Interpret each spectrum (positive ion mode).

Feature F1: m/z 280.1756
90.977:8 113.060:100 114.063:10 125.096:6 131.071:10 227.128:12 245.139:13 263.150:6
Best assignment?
Fragments: 245.139 C12H21O5+, 113.060 C6H9O2+. C12H26NO6+; most likely C12H22O6 as [M+NH4]+. No structure assigned. Estimated probability 0.96. tR 174 s.
Ranked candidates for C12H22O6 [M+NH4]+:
  CC(=O)CCCC(=O)OCCOCCOCCO (in silico), p=0.11
  something else, p=0.89

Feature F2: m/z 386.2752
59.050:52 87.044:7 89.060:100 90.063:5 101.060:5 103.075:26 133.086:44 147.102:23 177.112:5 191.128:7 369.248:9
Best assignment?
C17H40NO8+; most likely C17H36O8 as [M+NH4]+. No structure assigned. Likely class: Organooxygen compounds. Estimated probability 0.99. tR 167 s.

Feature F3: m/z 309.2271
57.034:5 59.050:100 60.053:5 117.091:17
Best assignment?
C15H33O6+; most likely C15H32O6 as [M+H]+. No structure assigned. Likely class: Organooxygen compounds. Estimated probability 0.98. tR 184 s.
Ranked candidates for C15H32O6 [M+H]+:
  PPG (5), CC(O)COC(C)COC(C)COC(C)COC(C)CO, p=0.28
  CC(O)COCC(C)OC(C)COCC(C)OC(C)CO, p=0.08
  CC(O)COC(C)COCC(C)OCC(C)OCC(C)O, p=0.04
  OCCCOCCCOCCCOCCCOCCCO, p=0.03
  something else, p=0.57

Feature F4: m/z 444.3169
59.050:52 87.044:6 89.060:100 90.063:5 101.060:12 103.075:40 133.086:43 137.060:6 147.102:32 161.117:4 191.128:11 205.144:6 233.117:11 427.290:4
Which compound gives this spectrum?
C20H46NO9+; most likely C20H42O9 as [M+NH4]+. No structure assigned. Likely class: Organooxygen compounds. Estimated probability 0.96. tR 183 s.

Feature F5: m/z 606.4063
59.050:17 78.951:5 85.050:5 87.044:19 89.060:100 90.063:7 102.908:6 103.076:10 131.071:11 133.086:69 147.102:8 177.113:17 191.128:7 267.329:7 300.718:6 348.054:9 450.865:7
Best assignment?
C27H60NO13+; most likely C27H56O13 as [M+NH4]+. No structure assigned. Likely class: Organooxygen compounds. Estimated probability 0.96. tR 186 s.

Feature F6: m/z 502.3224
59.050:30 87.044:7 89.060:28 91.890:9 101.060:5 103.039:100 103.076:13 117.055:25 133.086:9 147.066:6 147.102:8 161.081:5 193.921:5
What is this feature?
Main product ions: 117.055 C5H9O3+, 103.039 C4H7O3+, 89.060 C4H9O2+, 59.050 C3H7O+. C22H48NO11+; most likely C22H44O11 as [M+NH4]+. No structure assigned. Likely class: Carboxylic acids and derivatives. Estimated probability 0.98. tR 191 s.
Ranked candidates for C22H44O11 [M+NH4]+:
  CC(C)(C)OC(=O)COCCOCCOCCOCCOCCOCCOCCOCCO, p=0.17
  COCCOCCOCCOCCOCCOCCOCCOCCOCC(=O)OC(C)C (in silico), p=0.04
  something else, p=0.79

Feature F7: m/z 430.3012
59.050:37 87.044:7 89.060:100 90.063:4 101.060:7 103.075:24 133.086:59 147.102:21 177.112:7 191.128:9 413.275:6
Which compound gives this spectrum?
Assigned ions: 133.086 C6H13O3+, 89.060 C4H9O2+, 59.050 C3H7O+. C19H44NO9+; most likely C19H40O9 as [M+NH4]+. No structure assigned. Likely class: Organooxygen compounds. Estimated probability 0.96. tR 171 s.

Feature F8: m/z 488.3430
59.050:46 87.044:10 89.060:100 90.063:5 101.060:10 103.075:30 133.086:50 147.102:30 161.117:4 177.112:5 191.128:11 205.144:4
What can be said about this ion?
Fragments: 133.086 C6H13O3+, 89.060 C4H9O2+. C22H50NO10+; most likely C22H46O10 as [M+NH4]+. No structure assigned. Likely class: Organooxygen compounds. Estimated probability 0.99. tR 186 s.
Ranked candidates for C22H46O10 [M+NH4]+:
  CCCOCCOCCOCCOCCOCCOCCOCCOCCOCCOC, p=0.28
  COCCOCCOCCOCCOCCOCCOCCOCCOCCOC(C)C, p=0.11
  something else, p=0.61

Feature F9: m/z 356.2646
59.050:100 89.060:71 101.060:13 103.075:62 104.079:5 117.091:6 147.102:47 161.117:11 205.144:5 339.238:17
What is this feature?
Assigned ions: 89.060 C4H9O2+, 59.050 C3H7O+. C16H38NO7+; most likely C16H34O7 as [M+NH4]+. No structure assigned. Likely class: Organooxygen compounds. Estimated probability 0.99. tR 175 s.

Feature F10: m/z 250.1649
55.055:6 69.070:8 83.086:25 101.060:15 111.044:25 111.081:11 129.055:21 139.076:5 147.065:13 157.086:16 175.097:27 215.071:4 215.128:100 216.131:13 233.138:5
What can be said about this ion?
Composition C11H24NO5+; not identified further. Likely class: Hydroxy acids and derivatives. Estimated probability 1.00. tR 182 s.

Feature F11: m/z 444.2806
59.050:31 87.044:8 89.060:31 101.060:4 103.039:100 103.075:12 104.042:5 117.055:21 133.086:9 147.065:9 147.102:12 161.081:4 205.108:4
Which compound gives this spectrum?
C19H42NO10+; most likely C19H38O10 as [M+NH4]+. No structure assigned. Likely class: Carboxylic acids and derivatives. Estimated probability 0.99. tR 176 s.
Ranked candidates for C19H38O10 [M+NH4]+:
  CCOC(=O)COCCOCCOCCOCCOCCOCCOCCOC, p=0.27
  CCOCCOCCOCCOCCOCCOCCOCCOCC(=O)OC, p=0.04
  something else, p=0.69

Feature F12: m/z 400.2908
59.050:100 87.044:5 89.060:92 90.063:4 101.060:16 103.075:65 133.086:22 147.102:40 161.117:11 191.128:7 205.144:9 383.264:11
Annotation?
Peaks explained: 89.060 C4H9O2+, 59.050 C3H7O+. C18H42NO8+; most likely C18H38O8 as [M+NH4]+. No structure assigned. Likely class: Organooxygen compounds. Estimated probability 0.99. tR 178 s.

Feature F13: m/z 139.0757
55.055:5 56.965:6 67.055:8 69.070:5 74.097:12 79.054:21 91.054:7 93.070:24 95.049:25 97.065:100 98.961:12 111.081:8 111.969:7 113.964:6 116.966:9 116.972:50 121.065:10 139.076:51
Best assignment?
Peaks explained: 97.065 C6H9O+, 95.049 C6H7O+, 93.070 C7H9+, 79.054 C6H7+. Composition C8H11O2+; not identified further. Estimated probability 0.99. tR 187 s.

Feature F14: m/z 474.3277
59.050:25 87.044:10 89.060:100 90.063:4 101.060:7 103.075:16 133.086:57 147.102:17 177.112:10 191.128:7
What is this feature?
Fragments: 133.086 C6H13O3+, 89.060 C4H9O2+. C21H48NO10+; most likely C21H44O10 as [M+NH4]+. No structure assigned. Likely class: Organooxygen compounds. Estimated probability 0.99. tR 176 s.
Ranked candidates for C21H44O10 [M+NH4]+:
  CCOCCOCCOCCOCCOCCOCCOCCOCCOCCOC, p=0.12
  something else, p=0.88

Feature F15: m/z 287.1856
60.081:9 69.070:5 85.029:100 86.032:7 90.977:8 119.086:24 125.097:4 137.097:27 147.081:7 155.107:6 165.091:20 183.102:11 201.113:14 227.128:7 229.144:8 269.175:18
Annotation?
C15H27O5+; most likely C15H26O5 as [M+H]+. No structure assigned. Estimated probability 0.79. tR 193 s.

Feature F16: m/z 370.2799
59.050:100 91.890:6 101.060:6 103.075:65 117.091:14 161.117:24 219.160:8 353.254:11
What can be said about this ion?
C17H40NO7+; most likely C17H36O7 as [M+NH4]+. No structure assigned. Likely class: Organooxygen compounds. Estimated probability 0.97. tR 188 s.
Ranked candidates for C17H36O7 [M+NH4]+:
  CC(O)COC(C)COC(C)COC(C)COC(C)COCCO (in silico), p=0.10
  CC(CO)OCC(C)OCC(C)OCC(C)OCC(C)OCCO (in silico), p=0.03
  something else, p=0.87

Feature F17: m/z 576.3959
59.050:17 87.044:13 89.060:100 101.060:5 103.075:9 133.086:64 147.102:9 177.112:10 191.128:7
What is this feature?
Fragment formulas: 133.086 C6H13O3+, 89.060 C4H9O2+, 87.044 C4H7O2+, 59.050 C3H7O+. C26H58NO12+; most likely C26H54O12 as [M+NH4]+. No structure assigned. Likely class: Organooxygen compounds. Estimated probability 0.98. tR 193 s.
Ranked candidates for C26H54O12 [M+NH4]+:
  COCCOCCOCCOCCOCCOCCOCCOCCOCCOCCOCCOC(C)C, p=0.21
  CCCOCCOCCOCCOCCOCCOCCOCCOCCOCCOCCOCCOC, p=0.09
  CCCOCCOCCOCCOCC(COCCOCCOCCOC)OCCOCCOCCOC, p=0.04
  something else, p=0.66

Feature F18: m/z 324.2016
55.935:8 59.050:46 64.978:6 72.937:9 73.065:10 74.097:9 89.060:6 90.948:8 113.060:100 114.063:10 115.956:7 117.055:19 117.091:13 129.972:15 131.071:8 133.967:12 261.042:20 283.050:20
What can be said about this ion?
Fragments: 113.060 C6H9O2+, 59.050 C3H7O+. C14H30NO7+; most likely C14H26O7 as [M+NH4]+. No structure assigned. Estimated probability 0.91. tR 181 s.

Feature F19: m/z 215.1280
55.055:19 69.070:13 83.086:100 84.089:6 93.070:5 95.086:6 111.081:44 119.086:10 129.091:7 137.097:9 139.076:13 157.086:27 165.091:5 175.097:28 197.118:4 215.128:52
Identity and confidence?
Composition C11H19O4+; not identified further. Estimated probability 1.00. tR 178 s.

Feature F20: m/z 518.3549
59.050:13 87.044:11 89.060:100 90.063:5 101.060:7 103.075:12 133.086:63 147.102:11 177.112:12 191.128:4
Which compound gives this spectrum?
C23H52NO11+; most likely C23H48O11 as [M+NH4]+. No structure assigned. Likely class: Organooxygen compounds. Estimated probability 0.96. tR 180 s.

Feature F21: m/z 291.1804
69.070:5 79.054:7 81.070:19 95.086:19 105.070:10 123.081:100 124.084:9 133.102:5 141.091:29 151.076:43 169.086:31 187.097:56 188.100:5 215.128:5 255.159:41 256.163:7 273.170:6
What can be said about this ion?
C14H27O6+; most likely C14H26O6 as [M+H]+. No structure assigned. Estimated probability 0.99. tR 184 s.

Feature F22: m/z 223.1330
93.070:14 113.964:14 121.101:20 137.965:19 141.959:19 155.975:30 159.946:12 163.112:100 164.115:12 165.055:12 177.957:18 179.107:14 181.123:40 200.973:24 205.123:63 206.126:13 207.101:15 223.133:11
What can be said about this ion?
C13H19O3+; most likely C13H18O3 as [M+H]+. No structure assigned. Estimated probability 0.90. tR 181 s.

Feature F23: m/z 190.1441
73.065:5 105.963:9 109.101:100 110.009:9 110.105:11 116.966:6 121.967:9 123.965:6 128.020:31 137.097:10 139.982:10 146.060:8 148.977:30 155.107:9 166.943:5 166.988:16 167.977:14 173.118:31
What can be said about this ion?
Fragment formulas: 173.118 C9H17O3+, 155.107 C9H15O2+, 137.097 C9H13O+, 109.101 C8H13+. C9H20NO3+; most likely C9H16O3 as [M+NH4]+. No structure assigned. Estimated probability 0.95. tR 180 s.

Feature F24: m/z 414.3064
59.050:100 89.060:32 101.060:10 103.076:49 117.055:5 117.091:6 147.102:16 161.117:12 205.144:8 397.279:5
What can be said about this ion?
C19H44NO8+; most likely C19H40O8 as [M+NH4]+. No structure assigned. Likely class: Organooxygen compounds. Estimated probability 0.96. tR 191 s.
Ranked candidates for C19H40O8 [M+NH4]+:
  CC(CO)OCC(C)OCC(C)OCC(C)OCC(C)OCCOCCO (in silico), p=0.08
  CC(O)COC(C)COC(C)COC(C)COC(C)COCCOCCO (in silico), p=0.03
  something else, p=0.89

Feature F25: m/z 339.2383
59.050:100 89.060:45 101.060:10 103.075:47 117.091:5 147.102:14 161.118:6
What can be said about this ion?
C16H35O7+; most likely C16H34O7 as [M+H]+. No structure assigned. Likely class: Organooxygen compounds. Estimated probability 0.98. tR 173 s.

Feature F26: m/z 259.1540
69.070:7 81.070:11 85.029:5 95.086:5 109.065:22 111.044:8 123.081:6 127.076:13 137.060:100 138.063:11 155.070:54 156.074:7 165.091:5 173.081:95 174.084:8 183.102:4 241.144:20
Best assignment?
Assigned ions: 173.081 C8H13O4+, 137.060 C8H9O2+. Composition C13H23O5+; not identified further. Estimated probability 0.99. tR 170 s.

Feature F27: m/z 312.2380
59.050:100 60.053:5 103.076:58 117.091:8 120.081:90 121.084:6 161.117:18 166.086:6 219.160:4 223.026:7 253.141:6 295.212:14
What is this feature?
Composition C14H34NO6+; not identified further. Likely class: Organooxygen compounds. Estimated probability 1.00. tR 169 s.

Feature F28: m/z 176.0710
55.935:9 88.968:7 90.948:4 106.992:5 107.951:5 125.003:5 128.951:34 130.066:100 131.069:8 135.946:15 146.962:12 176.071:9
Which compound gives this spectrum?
[M+H]+ of C10H9NO2: Indole-3-acetic acid, O=C(O)Cc1c[nH]c2ccccc12. Likely class: Indoles and derivatives. Estimated probability 0.90. tR 184 s.
Ranked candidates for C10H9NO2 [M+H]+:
  Indole-3-acetic acid, O=C(O)Cc1c[nH]c2ccccc12, p=0.90
  something else, p=0.10

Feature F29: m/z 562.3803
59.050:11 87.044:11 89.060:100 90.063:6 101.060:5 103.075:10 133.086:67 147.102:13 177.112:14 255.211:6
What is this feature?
Main product ions: 133.086 C6H13O3+, 89.060 C4H9O2+. C25H56NO12+; most likely C25H52O12 as [M+NH4]+. No structure assigned. Likely class: Organooxygen compounds. Estimated probability 0.97. tR 183 s.
Ranked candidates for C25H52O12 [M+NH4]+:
  CC(C)OCCOCCOCCOCCOCCOCCOCCOCCOCCOCCOCCO, p=0.06
  CCOCCOCCOCCOCCOCCOCCOCCOCCOCCOCCOCCOC, p=0.05
  CC(COCCOCCOCCOCCOCCO)OCC(C)OCC(C)OCCOCCOCCO (in silico), p=0.04
  something else, p=0.85

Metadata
Organism or sample type: Homo sapiens
Mass spectrometer: Q Exactive
Study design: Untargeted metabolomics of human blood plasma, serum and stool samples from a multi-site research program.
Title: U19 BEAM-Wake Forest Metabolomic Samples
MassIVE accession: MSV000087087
